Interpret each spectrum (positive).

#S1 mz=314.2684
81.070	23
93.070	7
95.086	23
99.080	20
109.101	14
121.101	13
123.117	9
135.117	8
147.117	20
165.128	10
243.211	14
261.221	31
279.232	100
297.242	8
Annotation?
Ion formula C18H36NO3+; adduct and structure open. It comes off at 5.5 min.
Peaks: 297.242 C18H33O3+ loss of NH3; 279.232 C18H31O2+ loss of H2O + NH3; 261.221 C18H29O+ loss of 2 H2O + NH3; 243.211 C18H27+ loss of H9NO3; 165.128 C11H17O+ loss of C7H19NO2; 147.117 C11H15+ loss of C7H21NO3; 135.117 C10H15+ loss of C8H21NO3; 123.117 C9H15+ loss of C9H21NO3; 121.101 C9H13+ loss of C9H23NO3; 109.101 C8H13+; 99.080 C6H11O+; 95.086 C7H11+; 93.070 C7H9+; 81.070 C6H9+

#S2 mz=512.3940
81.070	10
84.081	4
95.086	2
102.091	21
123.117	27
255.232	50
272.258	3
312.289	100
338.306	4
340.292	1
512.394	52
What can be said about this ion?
Tentative composition C29H54NO6+. It comes off at 5.3 min.
Peaks: 512.394 C29H54NO6+ precursor; 338.306 C21H40NO2+ loss of C8H14O4; 312.289 C19H38NO2+; 255.232 C16H31O2+; 123.117 C9H15+; 102.091 C5H12NO+; 84.081 C5H10N+; 81.070 C6H9+

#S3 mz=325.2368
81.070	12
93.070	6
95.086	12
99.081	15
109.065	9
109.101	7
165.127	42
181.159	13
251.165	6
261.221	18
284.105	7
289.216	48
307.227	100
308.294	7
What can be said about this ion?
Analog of FA 18:2;O; mass difference +27.9949, +CO. (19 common, 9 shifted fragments) That gives C19H32O4 ([M+H]+). Treat the relationship as a lead only. It comes off at 5.0 min.
Peaks: 307.227 C19H31O3+ loss of H2O; 289.216 C19H29O2+ loss of 2 H2O; 261.221 C18H29O+ loss of CH2O2 + H2O; 251.165 C15H23O3+ loss of C4H10O; 181.159 C12H21O+ loss of C7H12O3; 165.127 C11H17O+ loss of C8H16O3; 109.101 C8H13+; 109.065 C7H9O+; 99.081 C6H11O+; 95.086 C7H11+; 93.070 C7H9+; 81.070 C6H9+

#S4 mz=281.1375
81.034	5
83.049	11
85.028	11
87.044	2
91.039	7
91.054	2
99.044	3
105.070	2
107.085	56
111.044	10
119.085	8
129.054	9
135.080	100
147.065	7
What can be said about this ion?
Ion formula C15H21O5+; adduct and structure open. It comes off at 4.5 min.
Candidates for C15H22O6 [M+H-H2O]+, with the chance of each: 0.09 Cc1ccc(C2OC(CO)C(O)C(C(O)CO)O2)cc1C; 0.05 Cc1ccc(C2OCC(O)C(C(O)C(O)CO)O2)c(C)c1; 0.86 other
Peaks: 147.065 C6H11O4+ loss of C9H10O; 135.080 C9H11O+ loss of C6H10O4; 129.054 C6H9O3+ loss of C9H12O2; 119.085 C9H11+ loss of C6H10O5; 111.044 C6H7O2+ loss of C9H14O3; 107.085 C8H11+ loss of C7H10O5; 91.039 C3H7O3+ loss of C12H14O2; 85.028 C4H5O2+ loss of C11H16O3; 83.049 C5H7O+ loss of C10H14O4; 81.034 C5H5O+

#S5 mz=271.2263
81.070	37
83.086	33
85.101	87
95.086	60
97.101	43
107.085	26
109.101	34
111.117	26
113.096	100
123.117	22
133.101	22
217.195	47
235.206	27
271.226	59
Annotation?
Ion C16H31O3+, likely [M+H]+ of C16H30O3; structure open. It comes off at 5.2 min.
Candidates for C16H30O3 [M+H]+, with the chance of each: 0.27 10-keto palmitic acid, CCCCCCC(=O)CCCCCCCCC(=O)O; 0.73 other
Peaks: 271.226 C16H31O3+ precursor; 235.206 C16H27O+ loss of 2 H2O; 217.195 C16H25+ loss of 3 H2O; 133.101 C10H13+ loss of C6H18O3; 123.117 C9H15+ loss of C7H16O3; 113.096 C7H13O+ loss of C9H18O2; 111.117 C8H15+ loss of C8H16O3; 109.101 C8H13+ loss of C8H18O3; 107.085 C8H11+ loss of C8H20O3; 97.101 C7H13+ loss of C9H18O3; 95.086 C7H11+ loss of C9H20O3; 85.101 C6H13+ loss of C10H18O3; 83.086 C6H11+ loss of C10H20O3; 81.070 C6H9+ loss of C10H22O3

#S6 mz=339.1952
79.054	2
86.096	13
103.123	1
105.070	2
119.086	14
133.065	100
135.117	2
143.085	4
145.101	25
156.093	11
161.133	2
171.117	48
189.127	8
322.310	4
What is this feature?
Formula only (level 4): ion C22H27O3+; adduct uncertain. It comes off at 4.6 min.
Peaks: 189.127 C13H17O+ loss of C9H10O2; 171.117 C13H15+ loss of C9H12O3; 156.093 C12H12+•; 145.101 C11H13+ loss of C11H14O3; 143.085 C11H11+ loss of C11H16O3; 133.065 C9H9O+; 119.086 C9H11+

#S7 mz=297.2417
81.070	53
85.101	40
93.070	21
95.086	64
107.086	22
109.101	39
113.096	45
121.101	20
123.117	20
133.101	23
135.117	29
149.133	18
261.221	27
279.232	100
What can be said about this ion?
Ion formula C18H33O3+; adduct and structure open. It comes off at 4.5 min.
Peaks: 279.232 C18H31O2+ loss of H2O; 261.221 C18H29O+ loss of 2 H2O; 149.133 C11H17+ loss of C7H16O3; 135.117 C10H15+ loss of C8H18O3; 133.101 C10H13+ loss of C8H20O3; 123.117 C9H15+ loss of C9H18O3; 121.101 C9H13+ loss of C9H20O3; 113.096 C7H13O+ loss of C11H20O2; 109.101 C8H13+ loss of C10H20O3; 107.086 C8H11+ loss of C10H22O3; 95.086 C7H11+; 93.070 C7H9+; 85.101 C6H13+; 81.070 C6H9+

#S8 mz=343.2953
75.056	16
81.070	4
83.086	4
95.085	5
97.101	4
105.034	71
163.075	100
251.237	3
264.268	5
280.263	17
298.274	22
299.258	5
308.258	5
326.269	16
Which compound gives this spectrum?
Ion formula C19H39N2O3+; adduct and structure open. It comes off at 5.3 min.
Peaks: 326.269 C19H36NO3+ loss of NH3; 308.258 C19H34NO2+ loss of H2O + NH3; 299.258 C18H35O3+ loss of CH4N2; 298.274 C18H36NO2+ loss of CH3NO; 280.263 C18H34NO+ loss of CH5NO2; 264.268 C18H34N+ loss of CH5NO3; 163.075 C10H11O2+ loss of C9H28N2O; 105.034 C7H5O+; 97.101 C7H13+; 95.085 C7H11+; 83.086 C6H11+; 81.070 C6H9+; 75.056 C2H7N2O+

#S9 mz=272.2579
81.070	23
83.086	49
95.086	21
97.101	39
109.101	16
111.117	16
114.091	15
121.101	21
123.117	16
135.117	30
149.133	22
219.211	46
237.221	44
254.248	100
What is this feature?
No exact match. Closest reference: 16-hydroxypalmitic acid, O=C(O)CCCCCCCCCCCCCCCO ([M+H]+ 273.2424), shifted by -0.9840 (+HN -O). 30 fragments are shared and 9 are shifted. So [M+H]+ of C16H33NO2. Most simply O replaced by NH (such as acid to amide), position undetermined. The formula is firmer than the structure. It comes off at 5.4 min.
Peaks: 254.248 C16H32NO+ loss of H2O; 237.221 C16H29O+ loss of H2O + NH3; 219.211 C16H27+ loss of 2 H2O + NH3; 149.133 C11H17+ loss of C5H17NO2; 135.117 C10H15+ loss of C6H19NO2; 123.117 C9H15+ loss of C7H19NO2; 121.101 C9H13+ loss of C7H21NO2; 114.091 C6H12NO+ loss of C10H22O; 111.117 C8H15+ loss of C8H19NO2; 109.101 C8H13+ loss of C8H21NO2; 97.101 C7H13+ loss of C9H21NO2; 95.086 C7H11+ loss of C9H23NO2; 83.086 C6H11+ loss of C10H23NO2; 81.070 C6H9+ loss of C10H25NO2

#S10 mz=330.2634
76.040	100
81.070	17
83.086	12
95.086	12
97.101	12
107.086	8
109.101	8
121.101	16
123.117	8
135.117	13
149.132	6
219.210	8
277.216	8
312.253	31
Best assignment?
Ion formula C18H36NO4+; adduct and structure open. Class: Carboxylic acids and derivatives. It comes off at 5.2 min.
Peaks: 312.253 C18H34NO3+ loss of H2O; 277.216 C18H29O2+ loss of 2 H2O + NH3; 219.210 C16H27+ loss of C2H9NO4; 149.132 C11H17+ loss of C7H19NO4; 135.117 C10H15+ loss of C8H21NO4; 123.117 C9H15+; 121.101 C9H13+; 109.101 C8H13+; 107.086 C8H11+; 97.101 C7H13+; 95.086 C7H11+; 83.086 C6H11+; 81.070 C6H9+; 76.040 C2H6NO2+

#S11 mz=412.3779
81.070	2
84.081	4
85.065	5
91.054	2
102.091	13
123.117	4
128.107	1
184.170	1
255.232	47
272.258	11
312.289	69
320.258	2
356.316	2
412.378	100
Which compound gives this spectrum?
Ion C25H50NO3+, likely [M+H]+ of C25H49NO3; structure open. Class: Fatty Acyls. It comes off at 5.2 min.
Candidates for C25H49NO3 [M+H]+, with the chance of each: 0.18 CCCCCCCCCCCCCC(=O)OCCN1C(C)(C)CC(O)CC1(C)C (in silico); 0.82 other
Peaks: 412.378 C25H50NO3+ precursor; 312.289 C19H38NO2+ loss of C6H12O; 272.258 C16H34NO2+ loss of C9H16O; 255.232 C16H31O2+ loss of C9H19NO; 123.117 C9H15+; 102.091 C5H12NO+; 85.065 C5H9O+; 84.081 C5H10N+

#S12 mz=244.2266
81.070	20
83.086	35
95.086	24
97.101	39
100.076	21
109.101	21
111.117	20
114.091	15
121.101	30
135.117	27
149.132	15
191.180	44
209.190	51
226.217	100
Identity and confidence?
Ion formula C14H30NO2+; adduct and structure open. It comes off at 4.7 min.
Peaks: 226.217 C14H28NO+ loss of H2O; 209.190 C14H25O+ loss of H2O + NH3; 191.180 C14H23+ loss of 2 H2O + NH3; 149.132 C11H17+ loss of C3H13NO2; 121.101 C9H13+ loss of C5H17NO2; 114.091 C6H12NO+ loss of C8H18O; 111.117 C8H15+ loss of C6H15NO2; 109.101 C8H13+ loss of C6H17NO2; 100.076 C5H10NO+ loss of C9H20O; 97.101 C7H13+ loss of C7H17NO2; 95.086 C7H11+ loss of C7H19NO2; 83.086 C6H11+ loss of C8H19NO2; 81.070 C6H9+ loss of C8H21NO2

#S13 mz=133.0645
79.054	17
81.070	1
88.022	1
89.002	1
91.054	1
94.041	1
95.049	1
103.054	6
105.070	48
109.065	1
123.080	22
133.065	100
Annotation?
Ion formula C9H9O+; adduct and structure open. Class: Benzene and substituted derivatives. It comes off at 4.8 min.
Peaks: 133.065 C9H9O+ precursor; 105.070 C8H9+ loss of CO; 103.054 C8H7+ loss of CH2O; 79.054 C6H7+ loss of C3H2O

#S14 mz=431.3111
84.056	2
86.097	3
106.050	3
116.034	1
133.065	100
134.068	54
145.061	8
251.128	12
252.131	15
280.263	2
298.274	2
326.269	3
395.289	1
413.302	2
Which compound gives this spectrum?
Ion C22H43N2O6+, likely [M+H]+ of C22H42N2O6; structure open. Class: Carboxylic acids and derivatives. It comes off at 5.1 min.
Candidates for C22H42N2O6 [M+H]+, with the chance of each: 0.18 N-3-hydroxy-13-methyl-hexadecanoyl glycyl-serine, CC(C)CCCCCCCCCCCC(O)CC(=O)NCC(=O)NC(CO)C(=O)O; 0.06 CCCCCCCCCCCCCCC(O)CC(=O)NCC(=O)NC(CO)C(=O)O (in silico); 0.76 other
Peaks: 145.061 C5H9N2O3+; 133.065 C9H9O+

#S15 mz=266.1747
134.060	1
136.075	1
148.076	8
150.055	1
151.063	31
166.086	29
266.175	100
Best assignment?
Ion C15H24NO3+, likely [M+H]+ of C15H23NO3; structure open. Class: Benzene and substituted derivatives. It comes off at 5.0 min.
Candidates for C15H23NO3 [M+H]+, with the chance of each: 0.46 2-butoxyethyl 4-(dimethylamino)benzoate, CCCCOCCOC(=O)c1ccc(N(C)C)cc1; 0.23 6-hydroxyhexyl 4-(dimethylamino)benzoate, CN(C)c1ccc(C(=O)OCCCCCCO)cc1; 0.31 other
Peaks: 266.175 C15H24NO3+ precursor; 166.086 C9H12NO2+ loss of C6H12O; 151.063 C8H9NO2+•; 148.076 C9H10NO+ loss of C6H14O2

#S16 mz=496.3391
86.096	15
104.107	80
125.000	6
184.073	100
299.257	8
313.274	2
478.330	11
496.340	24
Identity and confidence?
Level 3: LPC 16:0 | C24H50NO7P | [M+H]+. It comes off at 5.0 min.
Peaks: 496.340 C24H51NO7P+ precursor; 478.330 C24H49NO6P+ loss of H2O; 299.257 C18H35O3+ loss of C6H16NO4P; 184.073 C5H15NO4P+; 125.000 C2H6O4P+; 104.107 C5H14NO+; 86.096 C5H12N+

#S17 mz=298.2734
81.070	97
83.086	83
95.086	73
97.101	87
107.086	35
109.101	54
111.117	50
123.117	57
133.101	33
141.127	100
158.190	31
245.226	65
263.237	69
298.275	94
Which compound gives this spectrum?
Ion formula C18H36NO2+; adduct and structure open. Class: Fatty Acyls. It comes off at 5.3 min.
Peaks: 298.275 C18H36NO2+ precursor; 263.237 C18H31O+ loss of H2O + NH3; 245.226 C18H29+ loss of 2 H2O + NH3; 158.190 C10H24N+ loss of C8H12O2; 141.127 C9H17O+ loss of C9H19NO; 133.101 C10H13+ loss of C8H23NO2; 123.117 C9H15+ loss of C9H21NO2; 111.117 C8H15+ loss of C10H21NO2; 109.101 C8H13+ loss of C10H23NO2; 107.086 C8H11+ loss of C10H25NO2; 97.101 C7H13+; 95.086 C7H11+; 83.086 C6H11+; 81.070 C6H9+

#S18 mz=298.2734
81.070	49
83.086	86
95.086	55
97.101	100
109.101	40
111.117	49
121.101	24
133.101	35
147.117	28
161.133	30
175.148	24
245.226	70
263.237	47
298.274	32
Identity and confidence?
Ion formula C18H36NO2+; adduct and structure open. It comes off at 3.8 min.
Peaks: 298.274 C18H36NO2+ precursor; 263.237 C18H31O+ loss of H2O + NH3; 245.226 C18H29+ loss of 2 H2O + NH3; 161.133 C12H17+ loss of C6H19NO2; 147.117 C11H15+ loss of C7H21NO2; 133.101 C10H13+ loss of C8H23NO2; 121.101 C9H13+ loss of C9H23NO2; 111.117 C8H15+ loss of C10H21NO2; 109.101 C8H13+ loss of C10H23NO2; 97.101 C7H13+; 95.086 C7H11+; 83.086 C6H11+; 81.070 C6H9+

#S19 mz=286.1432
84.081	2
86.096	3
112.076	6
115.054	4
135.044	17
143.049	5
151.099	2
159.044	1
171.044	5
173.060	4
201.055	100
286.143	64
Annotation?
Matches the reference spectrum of Piperine. Formula C17H19NO3, ion [M+H]+, structure O=C(C=CC=Cc1ccc2c(c1)OCO2)N1CCCCC1. Belongs to Alkaloids and derivatives. It comes off at 4.3 min.
Peaks: 286.143 C17H20NO3+ precursor; 201.055 C12H9O3+ (piece *C(=O)C=CC=Cc1ccc2c(c1)OCO2); 173.060 C11H9O2+ (piece *C=CC=Cc1ccc2c(c1)OCO2); 171.044 C11H7O2+ loss of C6H13NO; 159.044 C10H7O2+ loss of C7H13NO; 143.049 C10H7O+ loss of C7H13NO2; 135.044 C8H7O2+ loss of C9H13NO; 115.054 C9H7+ loss of C8H13NO3; 112.076 C6H10NO+ (piece *C(=O)N1CCCCC1); 86.096 C5H12N+ (piece *N1CCCCC1); 84.081 C5H10N+ tetrahydropyridinium (piperidine type)

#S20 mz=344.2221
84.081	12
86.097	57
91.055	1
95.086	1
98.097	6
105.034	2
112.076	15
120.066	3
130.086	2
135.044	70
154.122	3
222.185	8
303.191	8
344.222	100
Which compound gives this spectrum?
Putatively Piperolein B (C21H29NO3, [M+H]+): c1cc(C=CCCCCCCC(=O)N2CCCCC2)cc2c1OCO2. (Benzodioxoles). It comes off at 5.4 min.
Peaks: 344.222 C21H30NO3+ precursor; 222.185 C14H24NO+ (piece *C=CCCCCCCC(=O)N1CCCCC1); 154.122 C9H16NO+ (piece *CCCC(=O)N1CCCCC1); 135.044 C8H7O2+; 112.076 C6H10NO+ (piece *C(=O)N1CCCCC1); 98.097 C6H12N+; 95.086 C7H11+; 86.097 C5H12N+ (piece *N1CCCCC1); 84.081 C5H10N+ tetrahydropyridinium (piperidine type)

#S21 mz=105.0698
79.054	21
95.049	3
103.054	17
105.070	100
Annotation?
Ion formula C8H9+; adduct and structure open. It comes off at 5.1 min.
Peaks: 105.070 C8H9+ precursor; 79.054 C6H7+ loss of C2H2

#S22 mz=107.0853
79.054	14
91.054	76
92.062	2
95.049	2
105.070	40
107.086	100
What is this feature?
Ion formula C8H11+; adduct and structure open. It comes off at 4.5 min.
Candidates for C8H12O [M+H-H2O]+, with the chance of each: 0.07 2,5-dimethylcyclohexa-2,4-dien-1-ol, CC1=CC=C(C)C(O)C1; 0.06 1,5-dimethylcyclohexa-2,4-dien-1-ol, CC1=CC=CC(C)(O)C1; 0.05 1,4-dimethylcyclohexa-2,4-dien-1-ol, CC1=CCC(C)(O)C=C1; 0.82 other
Peaks: 107.086 C8H11+ precursor; 91.054 C7H7+ loss of CH4; 79.054 C6H7+ loss of C2H4

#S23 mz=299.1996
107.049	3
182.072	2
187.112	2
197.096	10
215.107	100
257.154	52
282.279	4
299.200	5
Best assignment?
Tentative composition C20H27O2+. It comes off at 4.9 min.
Peaks: 299.200 C20H27O2+ precursor; 257.154 C17H21O2+ loss of C3H6; 215.107 C14H15O2+ loss of C6H12; 197.096 C14H13O+ loss of C6H14O

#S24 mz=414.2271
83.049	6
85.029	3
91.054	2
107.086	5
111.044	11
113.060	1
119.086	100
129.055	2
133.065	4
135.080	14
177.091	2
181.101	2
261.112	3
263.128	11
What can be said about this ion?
Ion formula C24H32NO5+; adduct and structure open. It comes off at 5.3 min.
Peaks: 263.128 C15H19O4+ loss of C9H13NO; 135.080 C9H11O+; 119.086 C9H11+; 111.044 C6H7O2+; 107.086 C8H11+; 83.049 C5H7O+

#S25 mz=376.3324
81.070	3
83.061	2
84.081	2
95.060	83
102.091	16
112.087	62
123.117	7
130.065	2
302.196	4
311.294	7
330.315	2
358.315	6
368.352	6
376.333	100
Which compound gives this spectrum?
Ion C23H42N3O+, likely [M+H]+ of C23H41N3O; structure open. Class: Fatty Acyls. It comes off at 5.2 min.
Peaks: 376.333 C23H42N3O+ precursor; 123.117 C9H15+; 112.087 C5H10N3+; 102.091 C5H12NO+; 95.060 C5H7N2+

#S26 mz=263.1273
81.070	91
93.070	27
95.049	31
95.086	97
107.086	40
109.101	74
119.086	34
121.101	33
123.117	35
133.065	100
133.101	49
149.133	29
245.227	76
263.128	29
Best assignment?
Ion formula C15H19O4+; adduct and structure open. It comes off at 5.4 min.
Peaks: 263.128 C15H19O4+ precursor; 149.133 C11H17+ loss of C4H2O4; 133.101 C10H13+ loss of C5H6O4; 133.065 C9H9O+ loss of C6H10O3; 123.117 C9H15+ loss of C6H4O4; 121.101 C9H13+ loss of C6H6O4; 119.086 C9H11+ loss of C6H8O4; 109.101 C8H13+ loss of C7H6O4; 107.086 C8H11+ loss of C7H8O4; 95.086 C7H11+ loss of C8H8O4; 95.049 C6H7O+ loss of C9H12O3; 93.070 C7H9+ loss of C8H10O4; 81.070 C6H9+ loss of C9H10O4

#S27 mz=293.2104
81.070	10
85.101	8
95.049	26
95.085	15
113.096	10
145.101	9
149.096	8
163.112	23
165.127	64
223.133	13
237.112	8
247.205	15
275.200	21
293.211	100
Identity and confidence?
Ion formula C18H29O3+; adduct and structure open. It comes off at 4.9 min.
Peaks: 293.211 C18H29O3+ precursor; 275.200 C18H27O2+ loss of H2O; 247.205 C17H27O+ loss of CH2O2; 223.133 C13H19O3+ loss of C5H10; 165.127 C11H17O+ loss of C7H12O2; 163.112 C11H15O+ loss of C7H14O2; 149.096 C10H13O+ loss of C8H16O2; 145.101 C11H13+ loss of C7H16O3; 113.096 C7H13O+ loss of C11H16O2; 95.085 C7H11+ loss of C11H18O3; 95.049 C6H7O+ loss of C12H22O2; 85.101 C6H13+; 81.070 C6H9+

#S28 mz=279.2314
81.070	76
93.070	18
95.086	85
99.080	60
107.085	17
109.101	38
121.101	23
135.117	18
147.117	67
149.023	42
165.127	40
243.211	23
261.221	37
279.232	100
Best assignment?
Ion formula C18H31O2+; adduct and structure open. Class: Fatty Acyls. It comes off at 5.4 min.
Peaks: 279.232 C18H31O2+ precursor; 261.221 C18H29O+ loss of H2O; 243.211 C18H27+ loss of 2 H2O; 165.127 C11H17O+ loss of C7H14O; 147.117 C11H15+ loss of C7H16O2; 135.117 C10H15+ loss of C8H16O2; 121.101 C9H13+ loss of C9H18O2; 109.101 C8H13+ loss of C10H18O2; 107.085 C8H11+ loss of C10H20O2; 99.080 C6H11O+ loss of C12H20O; 95.086 C7H11+ loss of C11H20O2; 93.070 C7H9+ loss of C11H22O2; 81.070 C6H9+ loss of C12H22O2

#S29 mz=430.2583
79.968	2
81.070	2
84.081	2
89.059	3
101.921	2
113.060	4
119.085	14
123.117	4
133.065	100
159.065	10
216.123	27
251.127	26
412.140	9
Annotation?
Tentative composition C25H36NO5+. It comes off at 5.2 min.
Peaks: 251.127 C14H19O4+ loss of C11H17NO; 216.123 C10H18NO4+; 159.065 C7H11O4+; 133.065 C9H9O+; 119.085 C9H11+; 113.060 C6H9O2+

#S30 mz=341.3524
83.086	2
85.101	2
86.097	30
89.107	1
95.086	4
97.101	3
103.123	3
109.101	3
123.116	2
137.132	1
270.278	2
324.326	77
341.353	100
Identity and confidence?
Ion C21H45N2O+, likely [M+H]+ of C21H44N2O; structure open. Class: Fatty Acyls. It comes off at 5.2 min.
Candidates for C21H44N2O [M+H]+, with the chance of each: 0.12 N-(5-aminopentyl)hexadecanamide, CCCCCCCCCCCCCCCC(=O)NCCCCCN (in silico); 0.88 other
Peaks: 341.353 C21H45N2O+ precursor; 324.326 C21H42NO+ loss of NH3; 103.123 C5H15N2+; 95.086 C7H11+; 86.097 C5H12N+

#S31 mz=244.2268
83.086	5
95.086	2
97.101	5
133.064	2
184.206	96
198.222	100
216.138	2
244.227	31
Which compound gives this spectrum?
Ion C14H30NO2+, likely [M+H]+ of C14H29NO2; structure open. It comes off at 3.9 min.
Peaks: 244.227 C14H30NO2+ precursor; 198.222 C13H28N+ loss of CH2O2; 184.206 C12H26N+ loss of C2H4O2; 97.101 C7H13+ loss of C7H17NO2; 83.086 C6H11+ loss of C8H19NO2

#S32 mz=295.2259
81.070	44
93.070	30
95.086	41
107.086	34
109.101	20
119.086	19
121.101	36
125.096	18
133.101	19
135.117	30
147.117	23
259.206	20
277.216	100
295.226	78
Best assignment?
Ion formula C18H31O3+; adduct and structure open. It comes off at 4.3 min.
Peaks: 295.226 C18H31O3+ precursor; 277.216 C18H29O2+ loss of H2O; 259.206 C18H27O+ loss of 2 H2O; 147.117 C11H15+ loss of C7H16O3; 135.117 C10H15+ loss of C8H16O3; 133.101 C10H13+ loss of C8H18O3; 125.096 C8H13O+ loss of C10H18O2; 121.101 C9H13+ loss of C9H18O3; 119.086 C9H11+ loss of C9H20O3; 109.101 C8H13+ loss of C10H18O3; 107.086 C8H11+ loss of C10H20O3; 95.086 C7H11+; 93.070 C7H9+; 81.070 C6H9+

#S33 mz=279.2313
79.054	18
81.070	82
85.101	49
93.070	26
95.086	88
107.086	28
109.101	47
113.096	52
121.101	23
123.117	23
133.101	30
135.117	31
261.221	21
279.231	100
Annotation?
Ion formula C18H31O2+; adduct and structure open. It comes off at 4.1 min.
Peaks: 279.231 C18H31O2+ precursor; 261.221 C18H29O+ loss of H2O; 135.117 C10H15+ loss of C8H16O2; 133.101 C10H13+ loss of C8H18O2; 123.117 C9H15+ loss of C9H16O2; 121.101 C9H13+ loss of C9H18O2; 113.096 C7H13O+ loss of C11H18O; 109.101 C8H13+ loss of C10H18O2; 107.086 C8H11+ loss of C10H20O2; 95.086 C7H11+ loss of C11H20O2; 93.070 C7H9+ loss of C11H22O2; 85.101 C6H13+ loss of C12H18O2; 81.070 C6H9+ loss of C12H22O2; 79.054 C6H7+

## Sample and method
Organism: Homo sapiens
Instrument: Q Exactive
Study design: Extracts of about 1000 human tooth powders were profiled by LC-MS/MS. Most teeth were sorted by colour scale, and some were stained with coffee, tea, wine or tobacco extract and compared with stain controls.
Extract: methanol-water (1:1)
Method: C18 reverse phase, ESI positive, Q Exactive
Material: tooth powder
Clinical group: no disease reported
Project: phase2 1000 teeth
Tags: Teeth, Stains
